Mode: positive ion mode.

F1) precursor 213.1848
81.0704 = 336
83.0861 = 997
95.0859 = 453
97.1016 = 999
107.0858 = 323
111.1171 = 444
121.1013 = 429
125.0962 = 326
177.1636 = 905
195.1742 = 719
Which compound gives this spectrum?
[M+H]+, C13H24O2, CCCCCCCCC1CCCC(=O)O1, delta-Tridecalactone [level 2] No standard was run, so an isomer is possible. Compound class: Organoheterocyclic compounds > Lactones. Eluted at 5.3 min.
Fragment ions: 81.0704 = C6H9+; 83.0861 = C6H11+; 95.0859 = C7H11+; 97.1016 = C7H13+; 107.0858 = C8H11+; 111.1171 = C8H15+; 125.0962 = C8H13O+ (loss of C5H12O); 177.1636 = C13H21+ (loss of 2 H2O); 195.1742 = C13H23O+ (loss of H2O)

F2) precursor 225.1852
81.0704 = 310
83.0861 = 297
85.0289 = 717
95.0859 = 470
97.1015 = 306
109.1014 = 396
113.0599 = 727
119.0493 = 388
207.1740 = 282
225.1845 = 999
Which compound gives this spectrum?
The ion is C14H25O2+. Confidence 0.99. Eluted at 5.3 min.
Fragment ions: 81.0704 = C6H9+; 83.0861 = C6H11+; 85.0289 = C4H5O2+; 95.0859 = C7H11+; 97.1015 = C7H13+; 109.1014 = C8H13+; 113.0599 = C6H9O2+; 207.1740 = C14H23O+ (loss of H2O); 225.1845 = C14H25O2+ (precursor)

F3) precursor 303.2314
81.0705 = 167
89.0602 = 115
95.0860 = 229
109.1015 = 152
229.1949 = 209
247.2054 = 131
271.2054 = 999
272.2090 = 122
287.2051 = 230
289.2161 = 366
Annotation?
The ion is C20H31O2+. Confidence 0.96. Eluted at 5.4 min.
Fragment ions: 81.0705 = C6H9+; 95.0860 = C7H11+; 109.1015 = C8H13+; 229.1949 = C17H25+ (loss of C3H6O2); 247.2054 = C17H27O+ (loss of C3H4O); 271.2054 = C19H27O+ (loss of CH4O); 289.2161 = C19H29O2+ (loss of CH2)

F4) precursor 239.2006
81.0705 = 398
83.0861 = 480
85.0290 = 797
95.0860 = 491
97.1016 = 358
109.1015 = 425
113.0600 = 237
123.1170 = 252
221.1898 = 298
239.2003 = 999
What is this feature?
The ion is C15H27O2+. Confidence 0.99. Eluted at 5.4 min.
Fragment ions: 81.0705 = C6H9+; 83.0861 = C6H11+; 85.0290 = C4H5O2+; 95.0860 = C7H11+; 97.1016 = C7H13+; 109.1015 = C8H13+; 113.0600 = C6H9O2+; 123.1170 = C9H15+; 221.1898 = C15H25O+ (loss of H2O); 239.2003 = C15H27O2+ (precursor)

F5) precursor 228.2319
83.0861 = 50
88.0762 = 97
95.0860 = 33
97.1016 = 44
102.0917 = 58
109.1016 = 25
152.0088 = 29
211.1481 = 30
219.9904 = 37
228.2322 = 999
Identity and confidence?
Ion C14H30NO+, likely [M+H]+ of C14H29NO; structure open. Confidence 0.95. Eluted at 5.4 min.
Structure candidates for C14H29NO [M+H]+, most likely first: Tetradecanamide, CCCCCCCCCCCCCC(N)=O: 0.22; other: 0.78
Fragment ions: 83.0861 = C6H11+; 88.0762 = C4H10NO+; 95.0860 = C7H11+; 97.1016 = C7H13+; 102.0917 = C5H12NO+; 109.1016 = C8H13+; 228.2322 = C14H30NO+ (precursor)

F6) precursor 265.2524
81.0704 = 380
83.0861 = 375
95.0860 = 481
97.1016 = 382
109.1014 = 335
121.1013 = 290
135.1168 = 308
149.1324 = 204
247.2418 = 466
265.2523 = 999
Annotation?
The ion is C18H33O+. Confidence 1.00. Eluted at 5.5 min.
Fragment ions: 81.0704 = C6H9+; 83.0861 = C6H11+; 95.0860 = C7H11+; 97.1016 = C7H13+; 109.1014 = C8H13+; 121.1013 = C9H13+; 135.1168 = C10H15+; 149.1324 = C11H17+; 247.2418 = C18H31+ (loss of H2O); 265.2523 = C18H33O+ (precursor)

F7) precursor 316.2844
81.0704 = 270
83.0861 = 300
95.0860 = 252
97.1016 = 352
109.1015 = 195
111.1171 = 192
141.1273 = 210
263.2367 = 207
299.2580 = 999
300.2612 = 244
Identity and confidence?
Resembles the [M+H]+ spectrum of Heptadecanoyl Ethanolamide (CCCCCCCCCCCCCCCCC(=O)NCCO, m/z 314.3054); the precursor differs by +O -CH2. That gives C18H37NO3 ([M+H]+). The formula is firmer than the structure. Eluted at 5.5 min.
Fragment ions: 81.0704 = C6H9+; 83.0861 = C6H11+; 95.0860 = C7H11+; 97.1016 = C7H13+; 109.1015 = C8H13+; 111.1171 = C8H15+; 263.2367 = C18H31O+ (loss of 2 H2O + NH3); 299.2580 = C18H35O3+ (loss of NH3)

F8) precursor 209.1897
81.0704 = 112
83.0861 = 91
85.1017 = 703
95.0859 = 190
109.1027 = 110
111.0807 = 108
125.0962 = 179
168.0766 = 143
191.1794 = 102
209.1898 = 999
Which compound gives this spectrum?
The ion is C14H25O+. Confidence 1.00. Eluted at 5.5 min.
Fragment ions: 81.0704 = C6H9+; 83.0861 = C6H11+; 85.1017 = C6H13+; 95.0859 = C7H11+; 111.0807 = C7H11O+ (loss of C7H14); 125.0962 = C8H13O+ (loss of C6H12); 191.1794 = C14H23+ (loss of H2O); 209.1898 = C14H25O+ (precursor)

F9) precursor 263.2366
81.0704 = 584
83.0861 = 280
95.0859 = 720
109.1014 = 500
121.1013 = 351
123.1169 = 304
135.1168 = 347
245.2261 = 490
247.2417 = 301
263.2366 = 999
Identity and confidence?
The ion is C18H31O+. Likely class: Fatty Acyls. Confidence 1.00. Eluted at 5.5 min.
Fragment ions: 81.0704 = C6H9+; 83.0861 = C6H11+; 95.0859 = C7H11+; 109.1014 = C8H13+; 121.1013 = C9H13+; 123.1169 = C9H15+; 135.1168 = C10H15+; 245.2261 = C18H29+ (loss of H2O); 263.2366 = C18H31O+ (precursor)

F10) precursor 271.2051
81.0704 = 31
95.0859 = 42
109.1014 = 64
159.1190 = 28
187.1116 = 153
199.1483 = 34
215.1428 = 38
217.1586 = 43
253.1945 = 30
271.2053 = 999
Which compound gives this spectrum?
Best ion formula, uncertain: C19H27O+. Confidence 0.64. Eluted at 5.6 min.
Fragment ions: 81.0704 = C6H9+; 95.0859 = C7H11+; 109.1014 = C8H13+; 187.1116 = C13H15O+ (loss of C6H12); 199.1483 = C15H19+ (loss of C4H8O); 215.1428 = C15H19O+ (loss of C4H8); 217.1586 = C15H21O+ (loss of C4H6); 271.2053 = C19H27O+ (precursor)

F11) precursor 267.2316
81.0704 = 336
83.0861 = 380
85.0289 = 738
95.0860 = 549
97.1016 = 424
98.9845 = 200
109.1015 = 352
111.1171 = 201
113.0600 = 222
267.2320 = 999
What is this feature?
The ion is C17H31O2+. Confidence 0.99. Eluted at 5.6 min.
Fragment ions: 81.0704 = C6H9+; 83.0861 = C6H11+; 85.0289 = C4H5O2+; 95.0860 = C7H11+; 97.1016 = C7H13+; 109.1015 = C8H13+; 111.1171 = C8H15+; 113.0600 = C6H9O2+; 267.2320 = C17H31O2+ (precursor)

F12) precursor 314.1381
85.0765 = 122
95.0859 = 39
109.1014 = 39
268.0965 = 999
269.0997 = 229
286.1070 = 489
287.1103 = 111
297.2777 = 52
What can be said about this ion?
Best structure, with high confidence: Coumarin 314, CCOC(=O)c1cc2cc3c4c(c2oc1=O)CCCN4CCC3 (C18H19NO4, [M+H]+). Confidence 0.91. Eluted at 5.6 min.
Structure candidates for C18H19NO4 [M+H]+, most likely first: Coumarin 314, CCOC(=O)c1cc2cc3c4c(c2oc1=O)CCCN4CCC3: 0.91; other: 0.09
Fragment ions: 268.0965 = C16H14NO3+ (loss of C2H6O)

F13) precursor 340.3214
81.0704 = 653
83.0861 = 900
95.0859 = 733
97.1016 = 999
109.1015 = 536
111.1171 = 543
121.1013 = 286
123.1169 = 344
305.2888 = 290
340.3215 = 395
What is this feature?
The ion is C21H42NO2+. Confidence 0.99. Eluted at 5.7 min.
Fragment ions: 81.0704 = C6H9+; 83.0861 = C6H11+; 95.0859 = C7H11+; 97.1016 = C7H13+; 109.1015 = C8H13+; 111.1171 = C8H15+; 121.1013 = C9H13+; 123.1169 = C9H15+; 340.3215 = C21H42NO2+ (precursor)

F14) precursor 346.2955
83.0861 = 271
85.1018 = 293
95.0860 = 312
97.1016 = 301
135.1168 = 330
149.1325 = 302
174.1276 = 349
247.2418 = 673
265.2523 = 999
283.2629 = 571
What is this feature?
The ion is C19H40NO4+. Likely class: Fatty Acyls. Confidence 0.98. Eluted at 5.7 min.
Fragment ions: 83.0861 = C6H11+; 85.1018 = C6H13+; 95.0860 = C7H11+; 97.1016 = C7H13+; 135.1168 = C10H15+; 149.1325 = C11H17+; 174.1276 = C12H16N+; 247.2418 = C18H31+ (loss of CH9NO4); 265.2523 = C18H33O+ (loss of CH7NO3); 283.2629 = C18H35O2+ (loss of CH5NO2)

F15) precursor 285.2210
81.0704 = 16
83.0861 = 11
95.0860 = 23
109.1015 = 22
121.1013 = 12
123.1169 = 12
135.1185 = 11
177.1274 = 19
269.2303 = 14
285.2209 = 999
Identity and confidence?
The ion is C20H29O+. Confidence 0.98. Eluted at 5.7 min.
Fragment ions: 81.0704 = C6H9+; 83.0861 = C6H11+; 95.0860 = C7H11+; 109.1015 = C8H13+; 121.1013 = C9H13+; 123.1169 = C9H15+; 177.1274 = C12H17O+; 285.2209 = C20H29O+ (precursor)

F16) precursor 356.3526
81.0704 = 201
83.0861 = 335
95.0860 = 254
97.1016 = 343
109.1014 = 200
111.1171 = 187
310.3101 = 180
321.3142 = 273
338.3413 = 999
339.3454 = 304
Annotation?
Ion C22H46NO2+, likely [M+H]+ of C22H45NO2; structure open. Likely class: Fatty Acyls. Confidence 0.89. Eluted at 5.7 min.
Fragment ions: 81.0704 = C6H9+; 83.0861 = C6H11+; 95.0860 = C7H11+; 97.1016 = C7H13+; 109.1014 = C8H13+; 111.1171 = C8H15+; 310.3101 = C20H40NO+ (loss of C2H6O); 338.3413 = C22H44NO+ (loss of H2O)

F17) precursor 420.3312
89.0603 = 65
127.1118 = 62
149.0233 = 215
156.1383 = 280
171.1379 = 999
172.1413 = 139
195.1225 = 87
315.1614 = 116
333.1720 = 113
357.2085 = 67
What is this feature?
The ion is C22H46NO6+. Confidence 0.95. Eluted at 5.8 min.
Fragment ions: 127.1118 = C8H15O+; 156.1383 = C9H18NO+; 171.1379 = C10H19O2+; 195.1225 = C8H19O5+

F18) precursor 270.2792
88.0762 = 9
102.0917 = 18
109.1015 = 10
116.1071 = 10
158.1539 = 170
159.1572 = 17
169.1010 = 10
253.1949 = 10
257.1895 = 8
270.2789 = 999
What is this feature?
Ion C17H36NO+, likely [M+H]+ of C17H35NO; structure open. Confidence 0.93. Eluted at 5.8 min.
Structure candidates for C17H35NO [M+H]+, most likely first: N-octylnonanamide, CCCCCCCCNC(=O)CCCCCCCC: 0.14; N-(2-ethylhexyl)-3,5,5-trimethylhexanamide, CCCCC(CC)CNC(=O)CC(C)CC(C)(C)C: 0.09; 7-methyl-N-octyloctanamide, CCCCCCCCNC(=O)CCCCCC(C)C: 0.06; other: 0.71
Fragment ions: 88.0762 = C4H10NO+; 102.0917 = C5H12NO+; 109.1015 = C8H13+; 116.1071 = C6H14NO+; 158.1539 = C9H20NO+; 270.2789 = C17H36NO+ (precursor)

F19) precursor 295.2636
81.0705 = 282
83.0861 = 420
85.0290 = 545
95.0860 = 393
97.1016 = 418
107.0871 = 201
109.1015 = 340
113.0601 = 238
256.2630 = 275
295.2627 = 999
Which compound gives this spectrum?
The ion is C19H35O2+. Confidence 1.00. Eluted at 5.8 min.
Fragment ions: 81.0705 = C6H9+; 83.0861 = C6H11+; 85.0290 = C4H5O2+; 95.0860 = C7H11+; 97.1016 = C7H13+; 109.1015 = C8H13+; 113.0601 = C6H9O2+; 295.2627 = C19H35O2+ (precursor)

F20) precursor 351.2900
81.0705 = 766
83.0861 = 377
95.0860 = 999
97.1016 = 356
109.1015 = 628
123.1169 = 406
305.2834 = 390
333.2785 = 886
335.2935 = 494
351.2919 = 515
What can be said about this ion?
The ion is C22H39O3+. Confidence 1.00. Eluted at 5.8 min.
Fragment ions: 81.0705 = C6H9+; 83.0861 = C6H11+; 95.0860 = C7H11+; 97.1016 = C7H13+; 109.1015 = C8H13+; 123.1169 = C9H15+; 333.2785 = C22H37O2+ (loss of H2O); 351.2919 = C22H39O3+ (precursor)

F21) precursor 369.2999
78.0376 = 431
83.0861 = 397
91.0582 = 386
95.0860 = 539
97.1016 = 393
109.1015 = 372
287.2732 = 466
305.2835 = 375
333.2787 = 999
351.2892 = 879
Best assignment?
Ion C22H41O4+, likely [M+H]+ of C22H40O4; structure open. Confidence 0.86. Eluted at 5.9 min.
Fragment ions: 83.0861 = C6H11+; 95.0860 = C7H11+; 97.1016 = C7H13+; 109.1015 = C8H13+; 287.2732 = C21H35+ (loss of CH6O4); 305.2835 = C21H37O+ (loss of CH2O2 + H2O); 333.2787 = C22H37O2+ (loss of 2 H2O); 351.2892 = C22H39O3+ (loss of H2O)

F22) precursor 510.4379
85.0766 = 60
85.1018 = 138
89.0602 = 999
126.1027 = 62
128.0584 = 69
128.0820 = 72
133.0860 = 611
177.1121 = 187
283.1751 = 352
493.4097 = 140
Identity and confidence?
Ion C27H60NO7+, likely [M+NH4]+ of C27H56O7; structure open. Likely class: Organooxygen compounds. Confidence 0.98. Eluted at 5.9 min.
Structure candidates for C27H56O7 [M+NH4]+, most likely first: CCCCCCCCCCCCCCCOCCOCCOCCOCCOCCOCCO: 0.50; other: 0.50
Fragment ions: 85.1018 = C6H13+; 283.1751 = C12H27O7+; 493.4097 = C27H57O7+ (loss of NH3)

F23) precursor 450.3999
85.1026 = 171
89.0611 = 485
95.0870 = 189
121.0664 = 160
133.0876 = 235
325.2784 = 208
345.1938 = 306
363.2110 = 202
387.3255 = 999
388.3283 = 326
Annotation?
Not annotated. Eluted at 5.9 min.

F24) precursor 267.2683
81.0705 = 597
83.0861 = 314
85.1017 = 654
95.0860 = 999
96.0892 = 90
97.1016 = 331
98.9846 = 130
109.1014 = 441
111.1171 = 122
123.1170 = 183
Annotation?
The ion is C18H35O+. Confidence 1.00. Eluted at 6.1 min.
Structure candidates for C18H36O2 [M+H-H2O]+, most likely first: stearic acid, CCCCCCCCCCCCCCCCCC(=O)O: 0.10; other: 0.90
Fragment ions: 81.0705 = C6H9+; 83.0861 = C6H11+; 85.1017 = C6H13+; 95.0860 = C7H11+; 97.1016 = C7H13+; 109.1014 = C8H13+; 111.1171 = C8H15+; 123.1170 = C9H15+

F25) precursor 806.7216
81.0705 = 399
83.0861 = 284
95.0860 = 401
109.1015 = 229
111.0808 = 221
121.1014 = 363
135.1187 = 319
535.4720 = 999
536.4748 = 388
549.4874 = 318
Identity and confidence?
triacylglycerol; TG 47:2; C50H92O6; [M+NH4]+. Eluted at 6.2 min.
Fragment ions: 81.0705 = C6H9+; 83.0861 = C6H11+; 95.0860 = C7H11+; 109.1015 = C8H13+; 111.0808 = C7H11O+; 121.1014 = C9H13+; 535.4720 = C34H63O4+; 549.4874 = C35H65O4+

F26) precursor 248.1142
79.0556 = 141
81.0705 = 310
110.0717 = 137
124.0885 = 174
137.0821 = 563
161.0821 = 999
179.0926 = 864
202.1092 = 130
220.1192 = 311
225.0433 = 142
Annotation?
Formula C11H13N5O2 ([M+H]+), rings plus double bonds: 8. No structure assigned. Eluted at 6.7 min.
Fragment ions: 81.0705 = C6H9+; 110.0717 = C5H8N3+; 137.0821 = C6H9N4+; 161.0821 = C8H9N4+ (loss of C3H5NO2); 179.0926 = C8H11N4O+ (loss of C3H3NO); 202.1092 = C10H12N5+ (loss of CH2O2); 220.1192 = C10H14N5O+ (loss of CO)

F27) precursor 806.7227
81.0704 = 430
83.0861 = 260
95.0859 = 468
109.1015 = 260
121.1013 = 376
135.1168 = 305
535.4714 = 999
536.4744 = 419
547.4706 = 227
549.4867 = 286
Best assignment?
triacylglycerol; TG 47:2; C50H92O6; [M+NH4]+. Eluted at 6.9 min.
Fragment ions: 81.0704 = C6H9+; 83.0861 = C6H11+; 95.0859 = C7H11+; 109.1015 = C8H13+; 121.1013 = C9H13+; 135.1168 = C10H15+; 535.4714 = C34H63O4+

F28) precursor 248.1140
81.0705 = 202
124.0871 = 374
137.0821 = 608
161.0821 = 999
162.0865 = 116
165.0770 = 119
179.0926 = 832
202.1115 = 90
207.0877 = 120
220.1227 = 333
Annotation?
Best ion formula, uncertain: C11H14N5O2+. Confidence 0.61. Eluted at 7.3 min.
Fragment ions: 81.0705 = C6H9+; 124.0871 = C6H10N3+; 137.0821 = C6H9N4+; 161.0821 = C8H9N4+ (loss of C3H5NO2); 165.0770 = C7H9N4O+ (loss of C4H5NO); 179.0926 = C8H11N4O+ (loss of C3H3NO); 207.0877 = C9H11N4O2+ (loss of C2H3N)

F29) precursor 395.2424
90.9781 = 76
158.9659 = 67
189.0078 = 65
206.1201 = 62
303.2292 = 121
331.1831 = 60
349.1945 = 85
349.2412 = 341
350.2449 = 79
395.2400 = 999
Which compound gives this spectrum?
Unknown. Eluted at 7.4 min.

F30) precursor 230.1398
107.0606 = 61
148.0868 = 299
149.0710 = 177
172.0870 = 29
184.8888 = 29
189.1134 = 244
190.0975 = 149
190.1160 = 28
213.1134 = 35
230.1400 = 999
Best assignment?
The ion is C12H16N5+. Confidence 0.94. Eluted at 7.8 min.
Fragment ions: 107.0606 = C6H7N2+; 148.0868 = C8H10N3+ (loss of C4H6N2); 172.0870 = C10H10N3+ (loss of C2H6N2); 189.1134 = C10H13N4+ (loss of C2H3N); 213.1134 = C12H13N4+ (loss of NH3); 230.1400 = C12H16N5+ (precursor)

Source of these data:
Acquired on: Q Exactive
Preparation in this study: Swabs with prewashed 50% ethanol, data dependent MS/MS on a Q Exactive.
This injection: run type: pooled QC
Project: MS Group 4 Person 4.1 through 4.4
Repository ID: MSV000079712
